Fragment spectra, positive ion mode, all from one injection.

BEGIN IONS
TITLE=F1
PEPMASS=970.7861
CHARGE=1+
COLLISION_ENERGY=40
697.5179 90
649.5209 165
647.5016 86
625.5206 827
623.5030 151
339.2896 132
203.1793 90
185.1329 94 C14H17+
173.1328 84 C13H17+
171.1172 113 C13H15+
161.1327 81 C12H17+
159.1170 121 C12H15+
157.1016 106 C12H13+
147.1169 85 C11H15+
145.1016 194 C11H13+
144.1749 90
143.0860 122 C11H11+
135.1171 151 C10H15+
133.1016 219 C10H13+
131.0858 365 C10H11+
129.0703 172 C10H9+
121.1016 260 C9H13+
119.0860 328 C9H11+
117.0704 334 C9H9+
109.1017 182 C8H13+
107.0862 228 C8H11+
105.0705 478 C8H9+
95.0862 499 C7H11+
95.0501 100 C6H7O+
93.0706 556 C7H9+
91.0550 999 C7H7+
83.0864 162 C6H11+
81.0707 631 C6H9+
79.0551 600 C6H7+
71.0864 116 C5H11+
69.0708 220 C5H9+
END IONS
Composition C63H104NO6+; not identified further. Likely class: Glycerolipids. (p = 1.00). RT = 9.8 min

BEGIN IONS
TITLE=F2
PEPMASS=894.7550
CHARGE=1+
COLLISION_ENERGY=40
649.5209 71
623.5051 131
621.4894 107
595.4742 98 C39H63O4+
549.4893 999
547.4736 45
313.2762 43 C19H37O3+
311.2388 63 C22H31O+
293.2266 76
237.2217 37
171.1170 39
157.1016 42 C12H13+
145.1015 54 C11H13+
143.0862 43 C11H11+
135.1174 74 C10H15+
133.1013 45 C10H13+
131.0861 99 C10H11+
129.0703 53 C10H9+
123.1173 51 C9H15+
121.1018 119 C9H13+
119.0860 85 C9H11+
117.0704 85 C9H9+
109.1018 118 C8H13+
107.0863 95 C8H11+
105.0706 131 C8H9+
97.1019 79 C7H13+
95.0863 291 C7H11+
93.0707 198 C7H9+
91.0550 244 C7H7+
85.1021 63 C6H13+
83.0863 138 C6H11+
81.0708 352 C6H9+
79.0551 224 C6H7+
71.0864 144 C5H11+
69.0708 232 C5H9+
67.0552 368 C5H7+
END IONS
[M+NH4]+ of TG 54:7, C57H96O6 (rule-based lipid annotation). Only the total of carbons and double bonds is known. RT = 9.9 min

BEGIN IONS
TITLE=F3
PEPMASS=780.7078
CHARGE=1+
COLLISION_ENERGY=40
563.5056 169 C36H67O4+
549.4883 178
537.4841 117
535.4727 784
523.4734 166
521.4568 534
509.4575 697
507.4417 489
495.4409 385
481.4258 146
301.8186 69
301.7755 160
285.2432 60
237.2222 75 C16H29O+
211.2063 62 C14H27O+
135.1171 118 C10H15+
123.1172 147 C9H15+
121.1016 187 C9H13+
118.1232 425
116.1444 96
111.0813 66 C7H11O+
109.1017 318 C8H13+
107.0864 94 C8H11+
97.1018 156 C7H13+
95.0863 728 C7H11+
93.0707 159 C7H9+
86.0976 72
85.1020 321 C6H13+
83.0863 347 C6H11+
81.0707 655 C6H9+
79.0551 164 C6H7+
71.0864 634 C5H11+
69.0708 513 C5H9+
67.0551 569 C5H7+
57.0708 999 C4H9+
55.0551 368 C4H7+
END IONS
Composition C48H94NO6+; not identified further. (p = 1.00). RT = 9.9 min

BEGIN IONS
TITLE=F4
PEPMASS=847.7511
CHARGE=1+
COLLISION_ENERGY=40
578.5123 127
577.5106 133 C36H67NO4+•
576.4990 504
575.4954 507 C36H65NO4+•
574.4937 282
550.4834 389
549.4803 506 C34H63NO4+•
548.4736 307
547.4649 145 C34H61NO4+•
313.2648 117
312.2623 188
301.8127 117
136.1208 119
135.1172 243 C10H15+
122.1051 140
121.1016 364 C9H13+
109.1018 245 C8H13+
107.0862 228 C8H11+
97.1020 195 C7H13+
97.0656 117 C6H9O+
96.0896 286
95.0863 773 C7H11+
94.0741 131
93.0707 364 C7H9+
91.0552 173 C7H7+
83.0863 295 C6H11+
82.0741 325
81.0707 999 C6H9+
80.0585 137
79.0550 382 C6H7+
71.0865 117 C5H11+
70.0741 185
69.0707 633 C5H9+
68.0585 248
67.0551 912 C5H7+
59.0613 333 C2H7N2+
END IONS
Composition C52H99N2O6+; not identified further. Another ion of the same compound would help confirm this. (p = 0.91). RT = 9.9 min

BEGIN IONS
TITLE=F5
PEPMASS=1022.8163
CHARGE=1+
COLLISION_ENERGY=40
723.5276 159 C48H69NO4+•
677.5513 792
649.5203 491
339.2917 229 C21H39O3+
185.1332 112 C14H17+
183.1171 73 C14H15+
173.1327 101 C13H17+
171.1170 140
169.1017 90 C13H13+
161.1327 87 C12H17+
159.1173 143 C12H15+
157.1015 127 C12H13+
147.1171 95 C11H15+
145.1014 194 C11H13+
143.0860 169 C11H11+
141.0700 98 C11H9+
135.1174 151 C10H15+
133.1014 177 C10H13+
131.0861 435 C10H11+
129.0703 246 C10H9+
128.0625 114 C10H8+•
121.1017 220 C9H13+
119.0860 354 C9H11+
117.0704 385 C9H9+
115.0552 82 C9H7+
109.1018 205 C8H13+
107.0862 246 C8H11+
105.0705 448 C8H9+
97.1017 133 C7H13+
95.0863 536 C7H11+
95.0499 101 C6H7O+
93.0707 619 C7H9+
91.0550 999 C7H7+
83.0865 177 C6H11+
81.0707 575 C6H9+
79.0551 627 C6H7+
END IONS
Composition C67H108NO6+; not identified further. Likely class: Glycerolipids. (p = 0.99). RT = 9.9 min

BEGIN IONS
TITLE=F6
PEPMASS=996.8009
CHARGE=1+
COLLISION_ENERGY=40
723.5388 103 C49H71O4+
697.5234 168 C47H69O4+
651.5360 979
649.5206 657
623.5038 237
339.2919 120 C21H39O3+
185.1328 99 C14H17+
171.1175 128 C13H15+
169.1013 99
159.1173 116 C12H15+
157.1015 111 C12H13+
147.1165 102
145.1017 206 C11H13+
144.1749 107
143.0856 158 C11H11+
141.0699 122 C11H9+
135.1174 126 C10H15+
133.1013 179 C10H13+
131.0859 389 C10H11+
129.0702 247 C10H9+
121.1017 241 C9H13+
119.0860 303 C9H11+
117.0705 353 C9H9+
109.1017 183 C8H13+
107.0861 243 C8H11+
105.0705 425 C8H9+
97.1020 98 C7H13+
95.0863 556 C7H11+
95.0499 108 C6H7O+
93.0707 535 C7H9+
91.0550 999 C7H7+
83.0865 155 C6H11+
81.0707 609 C6H9+
79.0550 625 C6H7+
71.0863 112 C5H11+
69.0708 250 C5H9+
END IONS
Composition C65H106NO6+; not identified further. Likely class: Glycerolipids. (p = 1.00). RT = 9.9 min

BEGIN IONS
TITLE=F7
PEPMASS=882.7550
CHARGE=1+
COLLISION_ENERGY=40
611.5035 325
609.4877 96
585.4861 95
573.4922 187 C37H65O4+
561.4924 163 C36H65O4+
549.4905 169 C35H65O4+
547.4747 341 C35H63O4+
537.4891 463
535.4728 299
311.2616 186
161.1331 115 C12H17+
149.1324 91
145.1017 106 C11H13+
135.1172 255 C10H15+
133.1017 143 C10H13+
131.0857 186 C10H11+
129.0701 93 C10H9+
123.1172 135 C9H15+
121.1016 394 C9H13+
119.0864 214 C9H11+
117.0708 156 C9H9+
109.1018 329 C8H13+
107.0861 260 C8H11+
105.0705 266 C8H9+
97.1020 220 C7H13+
95.0862 906 C7H11+
93.0707 606 C7H9+
91.0550 535 C7H7+
85.1020 115 C6H13+
83.0863 355 C6H11+
81.0707 999 C6H9+
79.0551 617 C6H7+
74.0976 94 C4H12N+
71.0864 319 C5H11+
69.0708 619 C5H9+
67.0551 985 C5H7+
END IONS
Level 3: TG 53:6 | C56H96O6 | [M+NH4]+. RT = 10.0 min

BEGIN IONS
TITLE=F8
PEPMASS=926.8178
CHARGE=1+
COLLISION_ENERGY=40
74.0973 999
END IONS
Composition C59H108NO6+; not identified further. Likely class: Glycerolipids. (p = 0.95). RT = 10.0 min

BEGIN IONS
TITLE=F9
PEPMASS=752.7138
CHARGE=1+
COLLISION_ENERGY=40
717.6777 277
453.4314 697
339.2899 939
311.2575 61
183.7965 23
135.1171 50 C10H15+
123.1170 53 C9H15+
121.1020 67 C9H13+
111.1175 38
109.1016 104 C8H13+
107.0862 61 C8H11+
99.0813 22
97.1019 156 C7H13+
95.0863 265 C7H11+
93.0708 107 C7H9+
89.1159 198
88.1128 999
85.1021 114 C6H13+
83.0862 195 C6H11+
81.0706 221 C6H9+
79.0547 49 C6H7+
71.0864 242 C5H11+
69.0707 340 C5H9+
67.0551 236 C5H7+
57.0708 445 C4H9+
57.0345 128 C3H5O+
55.0551 268 C4H7+
END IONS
Composition C47H94NO5+; not identified further. Likely class: Glycerolipids. (p = 0.99). RT = 10.0 min

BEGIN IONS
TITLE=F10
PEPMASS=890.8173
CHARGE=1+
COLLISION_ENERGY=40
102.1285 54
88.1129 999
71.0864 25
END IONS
Composition C56H108NO6+; not identified further. (p = 0.91). RT = 10.0 min

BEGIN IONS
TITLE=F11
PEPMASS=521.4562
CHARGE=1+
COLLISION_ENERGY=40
521.4561 999 precursor
503.5031 42
301.8092 23
265.2722 26
264.2696 23
237.2213 70
219.2113 27 C16H27+
211.2055 92
183.1742 18
149.1324 33
137.1331 32 C10H17+
135.1172 71 C10H15+
123.1172 79 C9H15+
121.1017 97 C9H13+
111.1175 55 C8H15+
109.1018 161 C8H13+
107.0862 53 C8H11+
99.0813 12
97.1020 112 C7H13+
95.0863 388 C7H11+
93.0706 116 C7H9+
91.0550 12
85.1020 98 C6H13+
85.0655 20 C5H9O+
83.0864 198 C6H11+
82.0660 15
81.0708 337 C6H9+
79.0551 96 C6H7+
71.0864 212 C5H11+
69.0708 309 C5H9+
67.0551 313 C5H7+
57.9413 14
57.9378 32
57.0708 387 C4H9+
55.0552 227 C4H7+
53.0396 20 C4H5+
END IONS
Formula only (level 4): ion C33H61O4+; adduct uncertain. RT = 10.1 min

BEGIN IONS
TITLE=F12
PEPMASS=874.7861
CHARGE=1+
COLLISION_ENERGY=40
702.5566 125
603.5267 436 C38H69NO4+•
602.5201 273 C38H68NO4+
601.5139 133
577.5015 215
576.5049 324
575.5015 452
574.4936 290
551.4891 218
549.4835 183
315.8547 110
312.2621 150
136.1208 150
135.1172 172 C10H15+
123.1180 116 C9H15+
121.1020 360 C9H13+
111.1177 127 C8H15+
109.1019 265 C8H13+
108.0905 136
107.0864 118 C8H11+
97.1021 227 C7H13+
96.0895 183
95.0864 559 C7H11+
94.0742 156
93.0710 328 C7H9+
91.0551 197 C7H7+
88.1132 138
83.0867 336 C6H11+
82.0743 168
81.0706 874 C6H9+
79.0553 435 C6H7+
74.0974 126
72.0817 137
69.0708 694 C5H9+
68.0587 173
67.0552 999 C5H7+
END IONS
Composition C55H104NO6+; not identified further. (p = 0.94). RT = 10.1 min

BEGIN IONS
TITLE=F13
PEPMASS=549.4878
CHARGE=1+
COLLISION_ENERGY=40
549.4886 999 precursor
313.2746 39
265.2532 24
239.2366 41
237.2213 58
219.2109 26
211.2056 31
151.1489 12
149.1327 28 C11H17+
137.1328 36 C10H17+
135.1171 76 C10H15+
123.1172 66 C9H15+
121.1016 101 C9H13+
111.1174 36 C8H15+
111.0812 23 C7H11O+
109.1017 136 C8H13+
107.0861 52 C8H11+
107.0499 16 C7H7O+
97.1019 128 C7H13+
97.0654 18 C6H9O+
95.0862 364 C7H11+
93.0707 106 C7H9+
91.0549 20 C7H7+
85.1019 116 C6H13+
83.0863 212 C6H11+
81.0707 371 C6H9+
79.0551 95 C6H7+
71.0864 247 C5H11+
69.0708 313 C5H9+
67.0551 323 C5H7+
65.0394 14
61.0560 13
61.0521 27
57.0708 398 C4H9+
55.0552 271 C4H7+
53.0395 19 C4H5+
END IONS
Composition C35H65O4+; not identified further. Likely class: Glycerolipids. (p = 1.00) Co-elutes with F12, which gives this ion as a fragment: possibly formed in the source. RT = 10.1 min

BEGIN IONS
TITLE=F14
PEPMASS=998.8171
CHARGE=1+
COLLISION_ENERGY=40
699.5336 224
653.5517 915
651.5353 267
649.5211 353 C43H69O4+
339.2892 172
301.7982 121
293.2259 105
203.1804 86 C15H23+
201.1648 79 C15H21+
171.1173 107 C13H15+
161.1327 105 C12H17+
159.1171 133 C12H15+
157.1021 111 C12H13+
149.1334 78 C11H17+
147.1172 100 C11H15+
145.1017 171 C11H13+
143.0861 138 C11H11+
135.1173 177 C10H15+
133.1015 235 C10H13+
131.0859 365 C10H11+
129.0705 189 C10H9+
121.1016 312 C9H13+
119.0861 344 C9H11+
117.0702 280 C9H9+
109.1019 201 C8H13+
107.0861 261 C8H11+
105.0705 458 C8H9+
97.1019 117 C7H13+
95.0862 541 C7H11+
95.0499 116 C6H7O+
93.0706 552 C7H9+
91.0550 999 C7H7+
83.0863 195 C6H11+
81.0707 712 C6H9+
79.0551 688 C6H7+
69.0708 341 C5H9+
END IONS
Best ion formula, uncertain: C65H108NO6+. RT = 10.1 min

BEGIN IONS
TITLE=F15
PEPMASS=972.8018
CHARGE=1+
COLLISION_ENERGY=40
673.5226 192 C45H69O4+
649.5201 578
627.5360 989
625.5201 112
623.5050 111
339.2899 387
271.2422 141
205.1954 139 C15H25+
171.1172 118 C13H15+
159.1172 160 C12H15+
157.1014 113 C12H13+
147.1172 119 C11H15+
145.1014 228 C11H13+
144.1749 250
143.0859 130 C11H11+
135.1171 218 C10H15+
133.1016 223 C10H13+
131.0858 367 C10H11+
129.0701 155 C10H9+
123.1171 106 C9H15+
121.1016 409 C9H13+
119.0860 334 C9H11+
117.0704 320 C9H9+
109.1018 254 C8H13+
107.0861 370 C8H11+
105.0705 467 C8H9+
97.1018 142 C7H13+
95.0863 644 C7H11+
95.0500 137 C6H7O+
93.0706 839 C7H9+
91.0550 999 C7H7+
83.0864 248 C6H11+
81.0707 799 C6H9+
79.0551 847 C6H7+
71.0864 158 C5H11+
69.0708 346 C5H9+
END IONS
Composition C63H106NO6+; not identified further. Likely class: Glycerolipids. (p = 1.00). RT = 10.2 min

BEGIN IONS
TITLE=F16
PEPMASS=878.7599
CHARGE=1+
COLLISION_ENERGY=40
621.4890 664
609.5250 52
595.4737 134
533.4946 110 C35H65O3+
240.2690 34
159.1170 27
149.1326 28
145.1015 31
143.0860 35
135.1171 60 C10H15+
133.1017 46 C10H13+
131.0859 89 C10H11+
129.0705 38
123.1172 26
121.1017 89 C9H13+
119.0860 72 C9H11+
117.0703 84 C9H9+
109.1018 72 C8H13+
107.0861 72 C8H11+
105.0706 119 C8H9+
102.1283 71
97.1017 56 C7H13+
95.0863 232 C7H11+
95.0498 39
93.0706 213 C7H9+
91.0550 266 C7H7+
88.1129 999
85.1021 89 C6H13+
83.0863 119 C6H11+
81.0707 297 C6H9+
79.0551 249 C6H7+
74.0973 72
71.0864 155 C5H11+
69.0708 205 C5H9+
67.0551 323 C5H7+
65.0394 27
END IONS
Composition C57H100NO5+; not identified further. Likely class: Glycerolipids. (p = 0.96). RT = 10.3 min

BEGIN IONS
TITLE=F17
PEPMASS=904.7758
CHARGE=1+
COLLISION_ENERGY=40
621.4893 161
559.5081 39
131.0860 24
121.1017 27
107.0862 26
105.0705 26
102.1284 448 C6H16N+
95.0863 51 C7H11+
93.0706 52 C7H9+
91.0549 57 C7H7+
88.1128 999 C5H14N+
85.1020 71 C6H13+
83.0862 29
81.0706 63 C6H9+
79.0550 53 C6H7+
74.0973 101 C4H12N+
71.0864 64 C5H11+
69.0707 46 C5H9+
67.0551 70 C5H7+
END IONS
Composition C59H102NO5+; not identified further. Another ion of the same compound would help confirm this. (p = 0.93). RT = 10.3 min

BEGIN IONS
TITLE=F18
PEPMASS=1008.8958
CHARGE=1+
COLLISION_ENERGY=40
102.1284 999
85.1020 115 C6H13+
END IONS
Composition C65H118NO6+; not identified further. Likely class: Glycerolipids. (p = 0.95). RT = 10.4 min

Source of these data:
Species: Homo sapiens; Rickettsia parkeri
Mass spectrometer: Thermo Q Exactive HF hybrid Orbitrap
Study design: Human A549 lung cells were infected with the obligate intracellular bacterium Rickettsia parkeri or mock-infected, and analysed by metabolomics and lipidomics after 4 days. The aim was to find host metabolic pathways depleted in infected cells that match pathways predicted to be lost in Rickettsiaceae.
Strain: A549
Material: A549 cells
Time: 4 days
Treatment: Rickettsia parkeri infection
Study: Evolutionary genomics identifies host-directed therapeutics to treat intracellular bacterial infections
